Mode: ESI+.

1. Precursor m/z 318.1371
269.0844	100	C13H17O4S+ (loss of CH7NO)
251.0738	68	C13H15O3S+ (loss of CH9NO2)
287.0950	59	C13H19O5S+ (loss of CH5N)
185.0269	27	C8H9O3S+ (loss of C6H15NO2)
170.1091	24	C13H14+•
301.1105	21	C14H21O5S+ (loss of NH3)
169.1013	21	C13H13+ (loss of CH11NO5S)
187.1118	16	C13H15O+ (loss of CH9NO4S)
215.1189	13
86.0966	12
199.0424	11	C9H11O3S+ (loss of C5H13NO2)
121.0649	11	C8H9O+ (loss of C6H15NO4S)
265.0891	9	C14H17O3S+ (loss of 2 H2O + NH3)
159.1170	6	C12H15+ (loss of C2H9NO5S)
129.1023	6
171.0112	5	C7H7O3S+ (loss of C7H17NO2)
120.0810	5
84.0810	5
283.1548	4
205.1220	4	C13H17O2+ (loss of CH7NO3S)
251.1275	4
265.1436	4
93.0700	4
171.1170	4
105.0699	3
233.1173	3
209.0268	3
255.1598	3
117.0699	3
141.0700	3
283.0993	3
223.1328	3
83.0493	3
81.0701	3
129.0699	2
233.0633	2
Which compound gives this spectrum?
Likely formula C14H20O5S ([M+NH4]+, ion C14H24NO5S+). It comes off at 6.6 min.

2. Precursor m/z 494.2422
85.0286	100	C4H5O2+
91.0390	64	C3H7O3+
97.0285	63	C5H5O2+
145.0497	45	C6H9O4+
127.0391	40	C6H7O3+
163.0602	15	C6H11O5+
99.0441	9	C5H7O2+
185.0268	8	C8H9O3S+
84.0809	6
86.0966	5
332.1889	5	C16H30NO4S+ (loss of C6H10O5)
327.1262	5
115.0390	4	C5H7O3+
180.0868	4	C6H14NO5+
129.1022	4
297.1523	4
109.0285	3
144.0657	3
171.0112	3
96.0445	3
213.0580	3
199.0426	3
81.0337	2
What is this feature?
Likely formula C22H36O9S ([M+NH4]+, ion C22H40NO9S+). It comes off at 6.6 min.
Ranked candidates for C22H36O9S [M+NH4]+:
O=S(=O)(O)c1ccc(CCCCCCCCCCOC2OC(CO)C(O)C(O)C2O)cc1 (in silico) 0.10
other 0.90

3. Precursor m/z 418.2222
116.0707	100	C5H10NO2+
209.1174	59	C12H17O3+
135.0805	55	C9H11O+
201.1123	43	C10H17O4+
129.0547	26	C6H9O3+
111.0442	23	C6H7O2+
147.0654	14	C6H11O4+
401.2153	12
183.1019	11	C10H15O3+
101.0599	9	C5H9O2+
86.0966	8	C5H12N+
400.2159	7
173.0962	6	C12H13O+
84.0810	5	C5H10N+
129.1022	5
107.0491	5	C7H7O+
329.1599	5
120.0810	5	C8H10N+
95.0492	4
83.0494	4
95.0857	4
165.0912	3
161.0962	3
323.1852	3
107.0856	3
93.0700	3
376.2130	3
97.0650	3
109.0650	3
109.1013	3
119.0855	3
99.0443	3
149.0961	3
81.0701	3
121.0651	2
255.1591	2
What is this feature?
The ion is C23H32NO6+. Class: Benzene and substituted derivatives. It comes off at 6.7 min.

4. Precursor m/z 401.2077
173.0923	100	C7H13N2O3+
401.2062	33	C22H29N2O5+ precursor
135.0806	27	C9H11O+
129.0661	16	C5H9N2O2+
383.1960	16	C22H27N2O4+ (loss of H2O)
267.1351	11	C13H19N2O4+ (loss of C9H10O)
201.1119	10	C10H17O4+
111.0441	9	C6H7O2+
129.0549	8	C6H9O3+
86.0966	6	C5H12N+
84.0810	5	C5H10N+
147.0654	5	C6H11O4+
101.0599	4
209.1173	4
129.1024	3
183.1016	3
107.0493	3
107.0856	3
95.0856	3
109.0650	3
249.1261	3
93.0701	3
366.1628	2
83.0494	2
98.0966	2
111.0806	2
119.0857	2
155.0815	2
105.0700	2
Annotation?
Likely formula C22H28N2O5 ([M+H]+, ion C22H29N2O5+). Class: Benzene and substituted derivatives. It comes off at 6.9 min.

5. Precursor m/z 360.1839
325.1463	100	C17H25O4S+ (loss of H2O + NH3)
307.1353	57
265.1250	53	C15H21O2S+ (loss of C2H9NO3)
185.0268	47	C8H9O3S+ (loss of C9H21NO2)
343.1569	38	C17H27O5S+ (loss of NH3)
135.0805	35	C9H11O+
109.1013	28	C8H13+
95.0856	23	C7H11+
131.0856	20	C10H11+
132.0656	20
241.0024	20
85.0286	18	C4H5O2+
81.0701	18	C6H9+
137.0421	14	C8H9S+
187.0582	13	C12H11S+ (loss of C5H19NO5)
225.0579	12
121.0649	12	C8H9O+
145.1013	12	C11H13+
83.0857	11	C6H11+
144.0934	11	C11H12+•
161.0962	11	C11H13O+ (loss of C6H17NO4S)
171.0112	10	C7H7O3S+ (loss of C10H23NO2)
147.0805	10	C10H11O+
107.0856	10	C8H11+
93.0700	10	C7H9+
130.0778	10	C10H10+•
187.1122	10	C13H15O+ (loss of C4H15NO4S)
121.1012	10	C9H13+
91.0542	10	C7H7+
251.0728	10
105.0700	9	C8H9+
259.0135	9
107.0492	9	C7H7O+
159.0807	9	C11H11O+
123.1168	8	C9H15+
117.0701	8	C9H9+
Identity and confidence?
The ion is C17H30NO5S+. It comes off at 7.0 min.

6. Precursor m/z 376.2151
185.0268	100	C8H9O3S+ (loss of C10H25NO2)
323.1676	62	C18H27O3S+ (loss of 2 H2O + NH3)
171.0111	39	C7H7O3S+
341.1781	36	C18H29O4S+ (loss of H2O + NH3)
199.0424	35	C9H11O3S+ (loss of C9H23NO2)
144.0656	35
225.0581	33
83.0857	24	C6H11+
97.1013	22	C7H13+
99.0441	21	C5H7O2+
256.9744	19
197.0269	18	C9H9O3S+ (loss of C9H25NO2)
144.0934	18	C11H12+•
299.1302	18
107.0492	17	C7H7O+
91.0542	16	C7H7+
213.0580	16
81.0700	15	C6H9+
111.1169	15	C8H15+
239.0739	15
89.0598	15
105.0700	14	C8H9+
95.0856	13	C7H11+
86.0965	12
211.0424	12
292.1906	11	C17H26NO3+ (loss of CH8O2S)
126.0549	11
176.9635	11
125.1325	10	C9H17+
109.1013	9	C8H13+
147.0807	9	C10H11O+
121.0650	9	C8H9O+
130.0779	9
131.0856	9	C10H11+
220.9533	9
84.0809	8
Which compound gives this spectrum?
The ion is C18H34NO5S+. It comes off at 7.1 min.

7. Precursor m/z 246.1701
76.0396	100	C2H6NO2+ (loss of C10H18O2)
135.1169	50	C10H15+ (loss of C2H9NO4)
228.1597	34	C12H22NO3+ (loss of H2O)
186.0914	27
153.1275	27	C10H17O+ (loss of C2H7NO3)
107.0856	16	C8H11+ (loss of C4H13NO4)
97.0649	14	C6H9O+ (loss of C6H15NO3)
93.0700	13	C7H9+ (loss of C5H15NO4)
83.0857	12	C6H11+ (loss of C6H13NO4)
95.0856	6	C7H11+ (loss of C5H13NO4)
79.0545	6	C6H7+ (loss of C6H17NO4)
81.0701	6	C6H9+ (loss of C6H15NO4)
193.1224	5
109.1012	4	C8H13+ (loss of C4H11NO4)
211.1331	4
246.1704	4	C12H24NO4+ precursor
111.0805	4	C7H11O+ (loss of C5H13NO3)
182.1540	4	C11H20NO+ (loss of CH2O2 + H2O)
229.1447	3
228.2323	3
218.1178	3
174.9527	2
91.0542	2
165.1277	2
What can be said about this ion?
Tentative: 3-hydroxydecanoyl glycine (C12H23NO4, [M+H]+), CCCCCCCC(O)CC(=O)NCC(=O)O, or a close isomer. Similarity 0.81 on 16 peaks. It comes off at 7.1 min.

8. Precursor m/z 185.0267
104.0621	100	C8H8+•
103.0543	35	C8H7+ (loss of H2O3S)
185.0269	31	C8H9O3S+ precursor
167.0163	18	C8H7O2S+ (loss of H2O)
97.1013	15
121.0649	14	C8H9O+ (loss of O2S)
107.0856	12
125.0962	10
83.0857	9
93.0700	7	C7H9+ (loss of CO3S)
105.0700	7	C8H9+ (loss of SO3)
79.0545	6	C6H7+ (loss of C2H2O3S)
111.0805	6
95.0492	5	C6H7O+ (loss of C2H2O2S)
111.0265	5	C6H7S+ (loss of C2H2O3)
139.1118	5
109.1013	5
81.0701	4	C6H9+ (loss of C2O3S)
121.1013	4
78.0467	4
149.1326	3
91.0543	3
131.0606	3
97.0650	3
167.1068	2
95.0856	2
125.0599	2
Which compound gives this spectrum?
The ion is C8H9O3S+. May be an in-source fragment. It comes off at 7.2 min.

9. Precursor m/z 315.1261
185.0268	100	C8H9O3S+ (loss of C7H14O2)
171.0111	49	C7H7O3S+ (loss of C8H16O2)
184.1248	43	C14H16+•
199.0424	31	C9H11O3S+ (loss of C6H12O2)
265.0894	26	C14H17O3S+ (loss of CH6O2)
283.1000	17	C14H19O4S+ (loss of CH4O)
213.0580	16	C10H13O3S+ (loss of C5H10O2)
183.1169	12	C14H15+ (loss of CH8O5S)
223.0426	11
81.0701	11	C6H9+
131.0856	9	C10H11+ (loss of C5H12O5S)
145.1012	9	C11H13+ (loss of C4H10O5S)
104.0620	9
301.1106	9	C14H21O5S+ (loss of CH2)
167.0163	7	C8H7O2S+ (loss of C7H16O3)
169.1012	7	C13H13+ (loss of C2H10O5S)
142.0778	7
151.0213	6	C8H7OS+ (loss of C7H16O4)
227.0738	6	C11H15O3S+ (loss of C4H8O2)
195.0475	6	C10H11O2S+ (loss of C5H12O3)
117.0698	6	C9H9+ (loss of C6H14O5S)
279.1053	5	C15H19O3S+ (loss of 2 H2O)
121.0649	5	C8H9O+ (loss of C7H14O4S)
159.1170	5	C12H15+ (loss of C3H8O5S)
209.0630	5	C11H13O2S+ (loss of C4H10O3)
241.0890	4	C12H17O3S+ (loss of C3H6O2)
161.0421	4	C10H9S+ (loss of C5H14O5)
85.1013	4	C6H13+
229.1349	4
155.0856	4
153.0006	4
103.0543	4
149.0422	4
107.0492	3
143.0857	3
105.0699	3
Which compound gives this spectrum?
Likely formula C15H22O5S ([M+H]+, ion C15H23O5S+). Class: Benzene and substituted derivatives. It comes off at 7.2 min.
Ranked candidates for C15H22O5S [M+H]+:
8phiC9SPC, CC(CCCCCCC(=O)O)c1ccc(S(=O)(=O)O)cc1 0.06
9-(4-sulfophenyl)nonanoic acid, O=C(O)CCCCCCCCc1ccc(S(=O)(=O)O)cc1 (in silico) 0.05
other 0.89

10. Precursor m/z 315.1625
185.0268	100	C8H9O3S+ (loss of C8H18O)
171.0111	51	C7H7O3S+ (loss of C9H20O)
184.1248	47	C14H16+•
199.0424	27	C9H11O3S+ (loss of C7H16O)
265.0894	26
283.1000	17
213.0580	14	C10H13O3S+ (loss of C6H14O)
183.1170	13	C14H15+ (loss of C2H12O4S)
81.0701	12	C6H9+
223.0427	11
131.0856	9	C10H11+ (loss of C6H16O4S)
104.0620	9
145.1013	9	C11H13+ (loss of C5H14O4S)
301.1105	9
169.1013	8	C13H13+ (loss of C3H14O4S)
167.0162	7	C8H7O2S+ (loss of C8H20O2)
117.0699	7	C9H9+ (loss of C7H18O4S)
151.0212	6	C8H7OS+ (loss of C8H20O3)
142.0778	6
227.0736	6	C11H15O3S+ (loss of C5H12O)
279.1050	5
195.0475	5
121.0649	5	C8H9O+ (loss of C8H18O3S)
159.1171	5	C12H15+ (loss of C4H12O4S)
165.0370	4	C9H9OS+ (loss of C7H18O3)
85.1013	4	C6H13+
229.1348	4
107.0491	4
155.0855	4
201.1271	4
209.0632	4
153.0005	4
149.0421	4
161.0421	4
143.0856	3
135.0265	3
What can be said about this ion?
Likely formula C16H26O4S ([M+H]+, ion C16H27O4S+). It comes off at 7.2 min.

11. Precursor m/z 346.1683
329.1418	100	C16H25O5S+ (loss of NH3)
185.0269	41	C8H9O3S+ (loss of C8H19NO2)
199.0423	25	C9H11O3S+ (loss of C7H17NO2)
311.1292	25
213.0580	24	C10H13O3S+ (loss of C6H15NO2)
171.0112	23	C7H7O3S+ (loss of C9H21NO2)
212.1562	12
227.0738	11	C11H15O3S+ (loss of C5H13NO2)
131.0856	11	C10H11+
81.0702	10	C6H9+
95.0856	10	C7H11+
153.0910	9	C9H13O2+ (loss of C7H15NO3S)
145.1013	9	C11H13+
279.1593	9	C16H23O4+ (loss of H5NOS)
109.1011	9	C8H13+
223.1328	8	C13H19O3+ (loss of C3H9NO2S)
279.1227	8
107.0857	8	C8H11+
83.0858	7	C6H11+
105.0699	7	C8H9+
123.0805	7	C8H11O+
119.0855	7	C9H11+
133.1014	7	C10H13+
261.1490	7	C16H21O3+ (loss of H7NO2S)
195.0482	7
293.1177	7
135.0804	6	C9H11O+
159.1172	6	C12H15+ (loss of C4H13NO5S)
209.0630	6
93.0699	6	C7H9+
311.1860	6
346.1674	6	C16H28NO5S+ precursor
141.0911	6	C8H13O2+
251.1266	6
165.0911	6	C10H13O2+ (loss of C6H15NO3S)
109.0650	6	C7H9O+
Annotation?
Ion formula probably C16H28NO5S+. It comes off at 7.3 min.

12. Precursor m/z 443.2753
168.1020	100	C9H14NO2+
228.1233	94	C11H18NO4+
84.0809	72	C5H10N+
401.2649	66	C20H37N2O6+ (loss of C2H2O)
383.2543	40	C20H35N2O5+ (loss of C2H4O2)
231.1343	37	C10H19N2O4+
273.1445	28	C12H21N2O5+ (loss of C10H18O2)
227.1394	28	C11H19N2O3+
167.1181	27	C9H15N2O+
99.0441	17	C5H7O2+
101.0597	16	C5H9O2+
89.0598	15	C4H9O2+
213.1236	14	C10H17N2O3+
130.0864	13	C6H12NO2+
425.2658	8	C22H37N2O6+ (loss of H2O)
133.0860	8	C6H13O3+
397.2715	8
443.2797	7	C22H39N2O7+ precursor
86.0966	7	C5H12N+
107.0856	6	C8H11+
81.0701	6	C6H9+
210.1130	6	C11H16NO3+
186.1129	6	C9H16NO3+
129.1022	6	C6H13N2O+
117.0911	6	C6H13O2+
95.0857	5	C7H11+
87.0442	5	C4H7O2+
185.1290	5	C9H17N2O2+
170.1541	5	C10H20NO+
407.2548	5	C22H35N2O5+ (loss of 2 H2O)
93.0700	5	C7H9+
97.0649	5	C6H9O+
153.1276	5	C10H17O+
173.0961	4	C12H13O+
257.1124	4
116.0709	4	C5H10NO2+
Annotation?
Likely formula C22H38N2O7 ([M+H]+, ion C22H39N2O7+). Class: Carboxylic acids and derivatives. It comes off at 7.3 min.

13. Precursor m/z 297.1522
185.0268	100	C8H9O3S+ (loss of C8H16)
171.0112	51	C7H7O3S+ (loss of C9H18)
104.0621	18	C8H8+•
199.0424	16	C9H11O3S+ (loss of C7H14)
167.0163	10	C8H7O2S+ (loss of C8H18O)
145.1012	9	C11H13+ (loss of C5H12O3S)
131.0856	9	C10H11+ (loss of C6H14O3S)
213.0581	8	C10H13O3S+ (loss of C6H12)
103.0542	7	C8H7+ (loss of C8H18O3S)
117.0699	7	C9H9+ (loss of C7H16O3S)
151.0213	7	C8H7OS+ (loss of C8H18O2)
159.1169	7	C12H15+ (loss of C4H10O3S)
121.0649	6	C8H9O+ (loss of C8H16O2S)
195.0475	5	C10H11O2S+ (loss of C6H14O)
85.1013	5	C6H13+
153.0005	5	C7H5O2S+ (loss of C9H20O)
105.0700	5	C8H9+ (loss of C8H16O3S)
107.0491	4	C7H7O+ (loss of C9H18O2S)
261.1487	4	C16H21O3+ (loss of H4S)
279.1956	4
135.0263	4
149.0420	4
279.1589	4
118.0777	4
111.0806	4
165.0369	4
95.0855	4
261.1848	4
81.0701	4
91.0542	4
144.0934	4
209.0633	4
119.0856	3
109.0648	3
93.0700	3
107.0856	3
Best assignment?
The ion is C16H25O3S+. It comes off at 7.3 min.

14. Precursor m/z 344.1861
135.0805	100	C9H11O+
116.0707	89	C5H10NO2+
326.1758	9	C20H24NO3+ (loss of H2O)
107.0492	9	C7H7O+
291.1964	7
309.1700	6
291.1599	5	C17H23O4+ (loss of C3H3N)
277.1443	4	C16H21O4+ (loss of C4H5N)
231.1381	4
249.1493	4
302.1755	4
107.0857	3
267.1387	3
109.1013	3
309.2069	3
95.0857	3
185.0269	3
95.0492	3
295.1550	3
121.1013	3
81.0701	3
225.0579	3
176.1072	3
133.1012	3
235.1321	2
263.1647	2
273.1855	2
99.0442	2
105.0338	2
93.0700	2
119.0854	2
217.1228	2
205.1222	2
149.0964	2
259.1339	2
123.0805	2
Best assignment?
The ion is C20H26NO4+. Class: Benzene and substituted derivatives. It comes off at 7.4 min.

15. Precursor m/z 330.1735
295.1364	100	C16H23O3S+ (loss of H2O + NH3)
313.1469	74	C16H25O4S+ (loss of NH3)
107.0492	48	C7H7O+
185.0267	26	C8H9O3S+ (loss of C8H19NO)
121.0648	24	C8H9O+
147.0805	19	C10H11O+ (loss of C6H17NO3S)
133.0648	11	C9H9O+ (loss of C7H19NO3S)
225.0581	10
161.0962	9	C11H13O+ (loss of C5H15NO3S)
199.0423	7	C9H11O3S+ (loss of C7H17NO)
97.1012	6	C7H13+
135.0804	6	C9H11O+ (loss of C7H17NO3S)
187.0577	6
81.0701	5	C6H9+
105.0699	4	C8H9+
95.0855	4
171.0110	4
211.0424	3
201.0733	3
119.0855	3
109.1011	3
91.0542	3
83.0857	3
131.0856	3
197.0269	3
239.0736	2
144.0934	2
175.1118	2
Annotation?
The ion is C16H28NO4S+. It comes off at 7.5 min.

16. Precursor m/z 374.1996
339.1625	100	C18H27O4S+ (loss of H2O + NH3)
185.0268	72	C8H9O3S+ (loss of C10H23NO2)
321.1515	62	C18H25O3S+ (loss of 2 H2O + NH3)
85.0286	58	C4H5O2+
357.1728	36	C18H29O5S+ (loss of NH3)
131.0856	33	C10H11+
81.0701	32	C6H9+
145.1013	31	C11H13+
95.0856	29	C7H11+
199.0424	24	C9H11O3S+ (loss of C9H21NO2)
171.0111	23	C7H7O3S+
315.1266	21	C15H23O5S+ (loss of C3H9N)
109.1013	21	C8H13+
99.0441	19	C5H7O2+
117.0700	14	C9H9+
123.1168	14	C9H15+
213.0577	13	C10H13O3S+ (loss of C8H19NO2)
225.0573	13
279.1426	12
105.0701	12	C8H9+
121.0650	12	C8H9O+
85.0649	11	C5H9O+
93.0700	11	C7H9+
121.1012	11	C9H13+
97.1013	11	C7H13+
83.0858	11	C6H11+
107.0856	11	C8H11+
165.0913	11	C10H13O2+
147.0802	11	C10H11O+
297.2073	11	C17H29O4+ (loss of CH3NOS)
91.0542	10	C7H7+
107.0492	9	C7H7O+
119.0857	9	C9H11+
265.0905	9
109.0649	9	C7H9O+
135.1169	8	C10H15+
Which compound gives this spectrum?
Likely formula C18H28O5S ([M+NH4]+, ion C18H32NO5S+). It comes off at 7.5 min.

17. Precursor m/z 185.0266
104.0621	100	C8H8+•
103.0543	37	C8H7+ (loss of H2O3S)
185.0282	26	C8H9O3S+ precursor
167.0175	18
121.0648	14	C8H9O+ (loss of O2S)
109.1012	14
107.0856	10
93.0700	10	C7H9+ (loss of CO3S)
149.1327	8
123.1168	7
111.0264	6	C6H7S+ (loss of C2H2O3)
105.0700	6	C8H9+ (loss of SO3)
167.0073	6
121.1013	5
95.0492	5	C6H7O+ (loss of C2H2O2S)
97.1012	5
81.0701	5	C6H9+ (loss of C2O3S)
79.0544	5	C6H7+ (loss of C2H2O3S)
83.0857	4
95.0856	4
125.0961	4
85.0649	4
131.0604	3
78.0466	3
91.0543	3
111.0806	3
167.1431	3
139.1117	3
97.0648	2
167.1068	2
84.9598	2
Annotation?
The ion is C8H9O3S+. It comes off at 7.7 min.
Ranked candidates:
4-Ethenylbenzenesulfonic acid, C=Cc1ccc(S(=O)(=O)O)cc1 as [M+H]+ 0.13
3-(1-hydroxyethyl)benzenesulfonic acid, CC(O)c1cccc(S(=O)(=O)O)c1 as [M+H-H2O]+ 0.06
other 0.81

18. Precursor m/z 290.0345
172.9556	100	C7H3Cl2O+ (loss of C5H11NO2)
215.9980	48	C9H8Cl2NO+ (loss of C3H6O2)
258.0085	40	C11H10Cl2NO2+ (loss of CH4O)
189.9821	11	C7H6Cl2NO+ (loss of C5H8O2)
222.1573	4
205.1224	3
223.1333	3
290.0360	2	C12H14Cl2NO3+ precursor
What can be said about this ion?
Likely formula C12H13Cl2NO3 ([M+H]+, ion C12H14Cl2NO3+). Class: Benzene and substituted derivatives. It comes off at 7.7 min.
Ranked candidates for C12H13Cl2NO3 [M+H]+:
methyl 3-[(2,4-dichlorobenzoyl)amino]butanoate, COC(=O)CC(C)NC(=O)c1ccc(Cl)cc1Cl 0.11
methyl 3-[(2,6-dichlorobenzoyl)amino]butanoate, COC(=O)CC(C)NC(=O)c1c(Cl)cccc1Cl 0.09
other 0.80

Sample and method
Source given for the study: environmental samples
Mass spectrometer: Q Exactive
Study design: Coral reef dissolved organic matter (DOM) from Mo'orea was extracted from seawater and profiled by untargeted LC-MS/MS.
Method: Q Exactive LC-MS/MS, PPL extract
Material: seawater DOM (PPL extract)
Setting: coral reef, Mo'orea
Study: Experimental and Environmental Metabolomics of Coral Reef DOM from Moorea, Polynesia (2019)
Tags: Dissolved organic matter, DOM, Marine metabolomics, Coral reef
